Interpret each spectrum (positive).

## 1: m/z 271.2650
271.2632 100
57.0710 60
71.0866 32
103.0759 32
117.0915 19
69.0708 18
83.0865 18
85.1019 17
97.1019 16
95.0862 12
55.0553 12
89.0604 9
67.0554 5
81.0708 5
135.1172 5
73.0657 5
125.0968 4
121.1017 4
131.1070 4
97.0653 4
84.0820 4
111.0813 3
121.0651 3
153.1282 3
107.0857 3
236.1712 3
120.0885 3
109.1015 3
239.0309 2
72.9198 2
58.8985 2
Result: Ion C17H35O2+, likely [M+H]+ of C17H34O2; structure open. It comes off at 59.0 min.
Ranked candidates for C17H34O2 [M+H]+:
- 38% Methyl hexadecanoate, CCCCCCCCCCCCCCCC(=O)OC
- 62% other

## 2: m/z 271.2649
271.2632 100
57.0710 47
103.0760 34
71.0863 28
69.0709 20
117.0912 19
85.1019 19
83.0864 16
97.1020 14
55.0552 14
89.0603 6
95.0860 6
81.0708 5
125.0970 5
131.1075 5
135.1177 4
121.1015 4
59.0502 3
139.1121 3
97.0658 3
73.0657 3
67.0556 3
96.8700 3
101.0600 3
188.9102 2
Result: Ion C17H35O2+, likely [M+H]+ of C17H34O2; structure open. It comes off at 59.3 min.
Ranked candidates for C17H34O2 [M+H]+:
- 38% Methyl hexadecanoate, CCCCCCCCCCCCCCCC(=O)OC
- 62% other

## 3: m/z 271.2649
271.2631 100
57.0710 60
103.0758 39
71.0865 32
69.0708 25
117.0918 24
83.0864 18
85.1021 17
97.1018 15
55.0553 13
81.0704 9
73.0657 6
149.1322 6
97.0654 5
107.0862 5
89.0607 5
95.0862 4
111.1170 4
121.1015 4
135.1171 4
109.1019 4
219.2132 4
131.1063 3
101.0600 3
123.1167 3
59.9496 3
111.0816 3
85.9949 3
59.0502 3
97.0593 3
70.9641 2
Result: Fragments: 103.0758 C5H11O2+, 57.0710 C4H9+. Ion C17H35O2+, likely [M+H]+ of C17H34O2; structure open. It comes off at 59.4 min.
Ranked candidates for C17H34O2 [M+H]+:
- 38% Methyl hexadecanoate, CCCCCCCCCCCCCCCC(=O)OC
- 62% other

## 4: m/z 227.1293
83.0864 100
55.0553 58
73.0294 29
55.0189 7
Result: Fragment formulas: 83.0864 C6H11+, 73.0294 C3H5O2+, 55.0553 C4H7+. Ion C12H19O4+, likely [M+H]+ of C12H18O4; structure open. It comes off at 59.4 min.
Ranked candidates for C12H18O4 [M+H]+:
- 49% 1,6-Bis(acryloyloxy)hexane, C=CC(=O)OCCCCCCOC(=O)C=C
- 7% (3-methyl-5-prop-2-enoyloxypentyl) prop-2-enoate, C=CC(=O)OCCC(C)CCOC(=O)C=C
- 4% 2-prop-2-enoyloxyhexyl prop-2-enoate, C=CC(=O)OCC(CCCC)OC(=O)C=C
- 4% 5-prop-2-enoyloxyhexyl prop-2-enoate, C=CC(=O)OCCCCC(C)OC(=O)C=C
- 36% other

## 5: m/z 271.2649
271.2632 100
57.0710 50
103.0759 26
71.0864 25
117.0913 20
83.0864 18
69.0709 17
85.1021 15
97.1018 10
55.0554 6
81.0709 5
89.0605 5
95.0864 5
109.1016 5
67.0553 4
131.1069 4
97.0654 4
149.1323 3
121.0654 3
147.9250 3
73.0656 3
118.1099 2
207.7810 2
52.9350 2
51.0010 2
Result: Ion C17H35O2+, likely [M+H]+ of C17H34O2; structure open. It comes off at 59.2 min.
Ranked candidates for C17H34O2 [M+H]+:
- 37% Methyl hexadecanoate, CCCCCCCCCCCCCCCC(=O)OC
- 63% other

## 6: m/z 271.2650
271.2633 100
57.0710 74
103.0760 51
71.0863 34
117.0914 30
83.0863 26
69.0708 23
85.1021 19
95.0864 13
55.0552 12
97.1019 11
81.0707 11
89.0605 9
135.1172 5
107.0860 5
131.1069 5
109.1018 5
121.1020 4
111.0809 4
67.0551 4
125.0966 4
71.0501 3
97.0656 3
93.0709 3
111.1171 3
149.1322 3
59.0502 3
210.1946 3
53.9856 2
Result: Ion C17H35O2+, likely [M+H]+ of C17H34O2; structure open. It comes off at 59.0 min.
Ranked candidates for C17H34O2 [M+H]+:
- 38% Methyl hexadecanoate, CCCCCCCCCCCCCCCC(=O)OC
- 62% other

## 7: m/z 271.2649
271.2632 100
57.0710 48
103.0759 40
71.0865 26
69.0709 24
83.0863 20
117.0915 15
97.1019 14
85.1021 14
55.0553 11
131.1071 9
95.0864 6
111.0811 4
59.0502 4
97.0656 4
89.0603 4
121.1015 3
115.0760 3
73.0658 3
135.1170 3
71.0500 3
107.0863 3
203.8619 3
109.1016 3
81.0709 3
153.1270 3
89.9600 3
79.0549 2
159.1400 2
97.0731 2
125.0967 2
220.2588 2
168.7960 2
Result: Ion C17H35O2+, likely [M+H]+ of C17H34O2; structure open. Likely class: Fatty Acyls. It comes off at 59.2 min.
Ranked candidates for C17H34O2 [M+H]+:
- 38% Methyl hexadecanoate, CCCCCCCCCCCCCCCC(=O)OC
- 62% other

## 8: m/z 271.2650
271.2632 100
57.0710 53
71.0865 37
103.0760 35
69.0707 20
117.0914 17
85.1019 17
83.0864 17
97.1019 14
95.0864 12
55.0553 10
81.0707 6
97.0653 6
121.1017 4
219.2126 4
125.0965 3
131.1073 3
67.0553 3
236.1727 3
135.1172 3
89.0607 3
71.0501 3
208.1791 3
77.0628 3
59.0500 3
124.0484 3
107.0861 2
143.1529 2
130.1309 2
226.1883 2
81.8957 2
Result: Main product ions: 117.0914 C6H13O2+, 103.0760 C5H11O2+, 85.1019 C6H13+, 71.0865 C5H11+, 69.0707 C5H9+, 57.0710 C4H9+. Ion C17H35O2+, likely [M+H]+ of C17H34O2; structure open. It comes off at 59.1 min.
Ranked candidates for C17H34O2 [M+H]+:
- 38% Methyl hexadecanoate, CCCCCCCCCCCCCCCC(=O)OC
- 62% other

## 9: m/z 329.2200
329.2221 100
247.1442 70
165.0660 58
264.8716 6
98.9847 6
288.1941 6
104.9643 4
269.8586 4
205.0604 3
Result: No annotation. It comes off at 59.4 min.

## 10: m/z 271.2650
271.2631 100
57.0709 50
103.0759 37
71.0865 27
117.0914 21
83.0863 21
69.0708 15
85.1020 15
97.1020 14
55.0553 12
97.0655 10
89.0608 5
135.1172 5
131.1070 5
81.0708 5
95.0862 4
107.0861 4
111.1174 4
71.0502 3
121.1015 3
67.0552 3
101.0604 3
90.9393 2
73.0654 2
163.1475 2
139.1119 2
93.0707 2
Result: Ion C17H35O2+, likely [M+H]+ of C17H34O2; structure open. It comes off at 59.4 min.
Ranked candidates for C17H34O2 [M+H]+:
- 38% Methyl hexadecanoate, CCCCCCCCCCCCCCCC(=O)OC
- 62% other

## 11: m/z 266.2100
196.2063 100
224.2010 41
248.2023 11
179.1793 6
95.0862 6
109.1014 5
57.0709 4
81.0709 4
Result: Unassigned. It comes off at 59.4 min.

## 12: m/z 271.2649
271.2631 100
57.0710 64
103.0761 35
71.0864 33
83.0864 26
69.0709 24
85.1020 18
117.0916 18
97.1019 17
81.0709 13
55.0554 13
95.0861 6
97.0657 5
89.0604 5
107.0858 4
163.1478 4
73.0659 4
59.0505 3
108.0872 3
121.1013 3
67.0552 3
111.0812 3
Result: Ion C17H35O2+, likely [M+H]+ of C17H34O2; structure open. Likely class: Fatty Acyls. It comes off at 59.3 min.
Ranked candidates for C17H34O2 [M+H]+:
- 38% Methyl hexadecanoate, CCCCCCCCCCCCCCCC(=O)OC
- 62% other

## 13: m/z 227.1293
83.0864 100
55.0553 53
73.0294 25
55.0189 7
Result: Ion C12H19O4+, likely [M+H]+ of C12H18O4; structure open. It comes off at 59.4 min.
Ranked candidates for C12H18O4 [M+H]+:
- 49% 1,6-Bis(acryloyloxy)hexane, C=CC(=O)OCCCCCCOC(=O)C=C
- 7% (3-methyl-5-prop-2-enoyloxypentyl) prop-2-enoate, C=CC(=O)OCCC(C)CCOC(=O)C=C
- 4% 2-prop-2-enoyloxyhexyl prop-2-enoate, C=CC(=O)OCC(CCCC)OC(=O)C=C
- 4% 5-prop-2-enoyloxyhexyl prop-2-enoate, C=CC(=O)OCCCCC(C)OC(=O)C=C
- 36% other

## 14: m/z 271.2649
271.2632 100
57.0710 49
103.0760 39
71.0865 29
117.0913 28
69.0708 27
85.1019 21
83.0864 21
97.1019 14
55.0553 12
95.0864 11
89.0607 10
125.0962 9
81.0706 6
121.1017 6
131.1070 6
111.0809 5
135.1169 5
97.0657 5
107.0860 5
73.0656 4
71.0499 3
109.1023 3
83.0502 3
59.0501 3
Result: Ion C17H35O2+, likely [M+H]+ of C17H34O2; structure open. Likely class: Fatty Acyls. It comes off at 59.2 min.
Ranked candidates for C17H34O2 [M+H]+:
- 38% Methyl hexadecanoate, CCCCCCCCCCCCCCCC(=O)OC
- 62% other

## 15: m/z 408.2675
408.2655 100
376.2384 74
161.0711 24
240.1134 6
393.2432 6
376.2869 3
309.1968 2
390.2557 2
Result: Unknown. It comes off at 59.3 min.

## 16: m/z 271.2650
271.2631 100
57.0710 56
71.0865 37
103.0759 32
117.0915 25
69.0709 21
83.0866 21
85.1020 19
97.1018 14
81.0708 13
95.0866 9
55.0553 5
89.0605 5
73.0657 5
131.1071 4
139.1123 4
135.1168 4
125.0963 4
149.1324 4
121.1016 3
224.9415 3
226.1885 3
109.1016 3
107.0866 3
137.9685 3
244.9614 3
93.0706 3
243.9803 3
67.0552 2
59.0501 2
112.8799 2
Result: Ion C17H35O2+, likely [M+H]+ of C17H34O2; structure open. It comes off at 59.1 min.
Ranked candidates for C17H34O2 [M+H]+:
- 38% Methyl hexadecanoate, CCCCCCCCCCCCCCCC(=O)OC
- 62% other

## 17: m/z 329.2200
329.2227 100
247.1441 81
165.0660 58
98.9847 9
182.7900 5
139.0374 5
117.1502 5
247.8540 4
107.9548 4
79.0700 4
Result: No confident match or formula. It comes off at 59.4 min.

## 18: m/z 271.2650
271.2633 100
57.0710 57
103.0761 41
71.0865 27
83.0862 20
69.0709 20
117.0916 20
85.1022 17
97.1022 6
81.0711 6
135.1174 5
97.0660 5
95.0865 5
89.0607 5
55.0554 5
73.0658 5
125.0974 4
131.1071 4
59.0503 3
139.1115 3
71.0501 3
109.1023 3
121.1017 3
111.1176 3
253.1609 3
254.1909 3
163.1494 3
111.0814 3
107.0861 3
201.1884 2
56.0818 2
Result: Fragment formulas: 103.0761 C5H11O2+, 57.0710 C4H9+. Ion C17H35O2+, likely [M+H]+ of C17H34O2; structure open. It comes off at 59.4 min.
Ranked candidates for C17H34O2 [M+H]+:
- 38% Methyl hexadecanoate, CCCCCCCCCCCCCCCC(=O)OC
- 62% other

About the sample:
Sample origin: Streptomyces coelicolor
Acquired on: Diones UltiMate 3000
Study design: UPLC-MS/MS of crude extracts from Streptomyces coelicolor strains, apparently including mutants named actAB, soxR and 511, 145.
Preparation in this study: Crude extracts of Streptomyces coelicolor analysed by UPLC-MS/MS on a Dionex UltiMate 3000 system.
Project: Streptomyces data August 2019
Keywords: Streptomyces
